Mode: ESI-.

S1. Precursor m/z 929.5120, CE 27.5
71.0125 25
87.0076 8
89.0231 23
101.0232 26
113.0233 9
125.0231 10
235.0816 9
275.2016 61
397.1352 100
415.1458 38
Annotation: Ion formula C47H77O18-; adduct and structure open.
Fragment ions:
m/z 275.2016 C18H27O2-
m/z 397.1352 C15H25O12-
m/z 415.1458 C15H27O13-

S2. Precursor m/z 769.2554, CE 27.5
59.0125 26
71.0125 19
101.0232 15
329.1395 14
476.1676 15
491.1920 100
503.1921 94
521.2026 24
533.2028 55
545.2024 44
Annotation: C35H45O19-; most likely C35H46O19 as [M-H]-. No structure assigned.
Fragment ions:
m/z 329.1395 C19H21O5-
m/z 491.1920 C25H31O10-
m/z 503.1921 C26H31O10-
m/z 521.2026 C26H33O11-
m/z 533.2028 C27H33O11-

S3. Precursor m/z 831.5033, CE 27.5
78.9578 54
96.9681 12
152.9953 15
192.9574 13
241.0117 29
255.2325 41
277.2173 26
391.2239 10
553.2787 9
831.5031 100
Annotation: Head-group and chain ions give phosphatidylinositol: PI 16:0_18:3, C43H77O13P, [M-H]-.
Fragment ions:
m/z 152.9953 C3H6O5P-
m/z 241.0117 C6H10O8P-
m/z 255.2325 C16H31O2-
m/z 277.2173 C18H29O2-
m/z 553.2787 C25H46O11P-
m/z 831.5031 C43H76O13P- (precursor)

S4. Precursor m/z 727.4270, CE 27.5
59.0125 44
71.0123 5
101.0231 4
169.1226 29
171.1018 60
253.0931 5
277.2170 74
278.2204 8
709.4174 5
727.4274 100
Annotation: Best formula C38H55F3N8O3 as [M-H]-; not identified further.
Fragment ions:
m/z 71.0123 CH2F3-
m/z 253.0931 C8H12F3N4O2-
m/z 709.4174 C38H52F3N8O2- loss of H2O
m/z 727.4274 C38H54F3N8O3- (precursor)

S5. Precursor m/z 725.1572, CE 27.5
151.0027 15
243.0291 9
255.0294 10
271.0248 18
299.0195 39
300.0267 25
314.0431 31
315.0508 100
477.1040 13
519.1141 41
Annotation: C31H33O20-; most likely C31H34O20 as [M-H]-. No structure assigned.
Fragment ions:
m/z 314.0431 C16H10O7-•
m/z 315.0508 C16H11O7-
m/z 477.1040 C22H21O12-
m/z 519.1141 C24H23O13-

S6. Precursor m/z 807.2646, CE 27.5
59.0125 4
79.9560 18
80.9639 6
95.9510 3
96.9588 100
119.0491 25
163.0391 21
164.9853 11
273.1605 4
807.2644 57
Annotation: Not annotated.

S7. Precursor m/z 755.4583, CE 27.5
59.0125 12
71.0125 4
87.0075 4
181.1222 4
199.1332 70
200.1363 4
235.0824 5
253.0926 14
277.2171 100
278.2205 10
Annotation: No confident match or formula.

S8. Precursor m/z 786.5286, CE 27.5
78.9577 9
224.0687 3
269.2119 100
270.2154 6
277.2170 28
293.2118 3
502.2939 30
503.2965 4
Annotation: Tentative composition C42H77NO10P-.
Fragment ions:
m/z 269.2119 C16H29O3-
m/z 277.2170 C18H29O2-
m/z 502.2939 C25H45NO7P-

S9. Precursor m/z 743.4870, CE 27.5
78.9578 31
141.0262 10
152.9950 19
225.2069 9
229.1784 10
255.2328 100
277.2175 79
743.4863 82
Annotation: Level 3: PG 16:0_18:3 | C40H73O10P | [M-H]-.
Fragment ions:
m/z 255.2328 C16H31O2-
m/z 277.2175 C18H29O2-
m/z 743.4863 C40H72O10P- (precursor)

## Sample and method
Species named by the depositors: Taraxacum mongolicum
MS platform: Q Exactive
Dataset: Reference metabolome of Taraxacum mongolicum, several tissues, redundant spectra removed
